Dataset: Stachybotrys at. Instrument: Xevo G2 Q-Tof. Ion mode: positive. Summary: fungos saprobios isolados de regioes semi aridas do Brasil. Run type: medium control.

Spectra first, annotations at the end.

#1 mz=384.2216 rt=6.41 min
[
[96.0449,56] (C5H6NO+)
[105.0700,56] (C8H9+)
[122.0227,65] (C6H4NO2+)
[123.0432,30] (C7H7O2+)
[123.0676,43] (C7H9NO+•)
[123.1159,22] (C9H15+)
[150.0561,194]
[151.0622,99] (C8H9NO2+•)
[178.0498,269] (C9H8NO3+)
[179.0568,206] (C9H9NO3+•)
[181.0787,23]
[185.0688,26]
[203.0525,39]
[214.0720,28]
[273.0834,22]
[280.1471,48] (C19H20O2+•)
[300.1632,22]
[384.2166,999] (C23H30NO4+ precursor)
]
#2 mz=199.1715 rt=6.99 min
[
[55.0535,189] (C4H7+)
[57.0699,57] (C4H9+)
[67.0551,83] (C5H7+)
[69.0693,999] (C5H9+)
[71.0501,119] (C4H7O+)
[81.0693,61] (C6H9+)
[85.0645,48] (C5H9O+)
[91.0535,60] (C7H7+)
[95.0872,105]
[96.9383,53]
[100.9431,50]
[109.1033,60]
[111.1164,423] (C8H15+ (loss of C4H8O2))
[116.9722,89]
[119.0852,75] (C9H11+ (loss of C3H12O2))
[130.9680,46]
[131.9719,73]
[183.0768,52]
]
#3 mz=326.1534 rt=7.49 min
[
[89.0581,72]
[121.1023,68]
[128.0362,68]
[137.0935,66]
[140.0497,203] (C10H6N+)
[166.9760,65]
[167.0605,850] (C11H7N2+)
[185.0690,544]
[213.0591,110]
[223.0810,103]
[229.0025,63]
[231.2315,63]
[267.1867,72]
[280.0800,80]
[280.1440,999] (C17H18N3O+ (loss of CH2O2))
[281.1483,124]
[285.2850,89]
[303.2825,68]
]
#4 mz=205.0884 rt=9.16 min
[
[72.9372,148]
[84.0462,70]
[90.9478,61]
[93.0356,58]
[105.0436,55]
[106.9835,53]
[116.9525,83]
[121.0263,299]
[134.9587,73]
[148.0279,55]
[149.0233,999] (C8H5O3+ (loss of C4H8))
[161.0955,58] (C11H13O+ (loss of CO2))
[163.0588,60]
[166.9773,100]
[172.0388,57]
[176.9645,55]
[194.9758,65]
[200.9867,68]
]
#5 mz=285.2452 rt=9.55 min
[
[55.0545,123] (C4H7+)
[57.0679,99]
[67.0539,367] (C5H7+)
[69.0698,200] (C5H9+)
[79.0538,95] (C6H7+)
[81.0697,535] (C6H9+)
[83.0841,95]
[95.0850,999] (C7H11+)
[96.0888,172]
[97.1000,203] (C7H13+)
[109.1005,774] (C8H13+)
[111.1166,365] (C8H15+)
[123.1157,349] (C9H15+)
[125.1326,173] (C9H17+)
[151.1475,197] (C11H19+)
[165.1648,102]
[207.2089,131]
[225.2209,155] (C15H29O+ (loss of C2H4O2))
]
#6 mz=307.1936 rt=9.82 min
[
[65.0384,17]
[71.0852,159] (C5H11+)
[72.0887,12]
[93.0331,13]
[121.0286,139] (C7H5O2+)
[149.0231,999] (C8H5O3+)
[150.0261,81]
[151.0278,10]
[167.0329,25]
]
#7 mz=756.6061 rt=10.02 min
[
[135.1165,88] (C10H15+)
[161.1330,45] (C12H17+)
[259.2452,78]
[276.2688,971] (C19H34N+)
[277.2716,196]
[294.2783,84] (C19H36NO+)
[300.2917,119]
[366.3350,48] (C23H44NO2+)
[558.5225,123] (C37H68NO2+)
[559.5231,49]
[576.5347,497] (C37H70NO3+)
[577.5366,245]
[594.5455,73] (C37H72NO4+)
[738.5870,999] (C43H80NO8+ (loss of H2O))
[739.5903,665] (C43H81NO8+•)
[740.5873,144]
[741.5906,57]
[753.4943,89]
]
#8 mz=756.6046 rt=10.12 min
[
[96.0801,40] (C6H10N+)
[133.1009,35]
[247.2422,37]
[259.2418,75] (C19H31+)
[276.2686,896] (C19H34N+)
[277.2721,130]
[294.2797,94] (C19H36NO+)
[300.2898,84] (C18H38NO2+)
[396.3487,47] (C24H46NO3+)
[558.5229,133] (C37H68NO2+)
[559.5294,60] (C34H71O5+)
[560.5367,50] (C37H70NO2+)
[576.5342,535] (C37H70NO3+)
[577.5385,231]
[594.5433,36]
[738.5869,999] (C43H80NO8+ (loss of H2O))
[739.5901,526] (C43H81NO8+•)
[740.5928,121]
]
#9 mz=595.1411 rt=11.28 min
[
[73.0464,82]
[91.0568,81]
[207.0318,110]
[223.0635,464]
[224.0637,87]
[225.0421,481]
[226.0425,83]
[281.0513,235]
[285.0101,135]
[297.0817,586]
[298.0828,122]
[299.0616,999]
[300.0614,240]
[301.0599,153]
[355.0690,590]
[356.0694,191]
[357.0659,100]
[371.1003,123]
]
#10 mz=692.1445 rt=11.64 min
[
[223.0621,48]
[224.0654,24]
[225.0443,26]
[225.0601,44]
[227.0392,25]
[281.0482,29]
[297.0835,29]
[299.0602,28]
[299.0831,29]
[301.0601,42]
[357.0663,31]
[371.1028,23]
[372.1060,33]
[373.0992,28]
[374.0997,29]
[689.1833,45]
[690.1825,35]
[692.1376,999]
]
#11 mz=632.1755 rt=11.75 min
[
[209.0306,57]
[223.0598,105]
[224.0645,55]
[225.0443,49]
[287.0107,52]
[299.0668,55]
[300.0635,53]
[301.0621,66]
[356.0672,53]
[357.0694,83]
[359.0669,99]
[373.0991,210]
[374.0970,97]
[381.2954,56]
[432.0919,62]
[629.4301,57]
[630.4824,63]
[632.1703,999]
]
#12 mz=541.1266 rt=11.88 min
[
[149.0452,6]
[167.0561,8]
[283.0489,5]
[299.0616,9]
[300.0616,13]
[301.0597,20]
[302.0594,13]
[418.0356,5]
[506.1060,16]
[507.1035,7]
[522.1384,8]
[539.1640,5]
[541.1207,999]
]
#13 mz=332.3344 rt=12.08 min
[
[58.0649,43] (C3H8N+)
[91.0540,448] (C7H7+)
[92.0573,37]
[240.2683,148] (C16H34N+ (loss of C7H8))
[241.2718,22]
[332.3314,999] (C23H42N+ precursor)
]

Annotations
1 (384.2216): Likely formula C23H29NO4 ([M+H]+, ion C23H30NO4+). Class: Isoindoles and derivatives. (p = 0.92).
Chance of each structure for C23H29NO4 [M+H]+: 0.13 Chartarlactam E, CC1CCC2C(C)(C)C(=O)CCC2(C)C12Cc1c(O)cc3c(c1O2)CNC3=O; 0.08 CC1CCC2C(C)(C)C(=O)CCC23Oc2c(cc(O)c4c2CNC4=O)CC13C; 0.06 CC1CCC2C(C)(C)C3OC3CC23Oc2c(c(O)cc4c2CNC4=O)CC13C; 0.73 something else
2 (199.1715): Composition C12H23O2+; not identified further. (p = 0.99).
Chance of each structure for C12H22O2 [M+H]+: 0.06 5-Dodecanolide, CCCCCCCC1CCCC(=O)O1; 0.04 Citronellyl acetate, CC(=O)OCCC(C)CCC=C(C)C; 0.90 something else
3 (326.1534): Likely formula C18H19N3O3 ([M+H]+, ion C18H20N3O3+). (p = 0.94)
4 (205.0884): Composition C12H13O3+; not identified further.
Chance of each structure for C12H14O4 [M+H-H2O]+: 0.22 Monobutyl phthalate, CCCCOC(=O)c1ccccc1C(=O)O; 0.78 something else
5 (285.2452): Composition C17H33O3+; not identified further. (p = 0.99)
6 (307.1936): Likely formula C18H26O4 ([M+H]+, ion C18H27O4+). Class: Benzene and substituted derivatives. (p = 0.91)
7 (756.6061): Likely formula C43H81NO9 ([M+H]+, ion C43H82NO9+). Class: Sphingolipids.
8 (756.6046): Likely formula C43H81NO9 ([M+H]+, ion C43H82NO9+). Class: Sphingolipids.
9 (595.1411): Unknown.
10 (692.1445): Unknown.
11 (632.1755): No annotation.
12 (541.1266): Unassigned.
13 (332.3344): [M]+ of C23H42N: Benzyl-dimethyl-tetradecylammonium, CCCCCCCCCCCCCC[N+](C)(C)Cc1ccccc1, or an isomer much like it. Class: Benzene and substituted derivatives.
Chance of each structure for C23H42N [M]+: 0.97 Benzyl-dimethyl-tetradecylammonium, CCCCCCCCCCCCCC[N+](C)(C)Cc1ccccc1; 0.03 something else
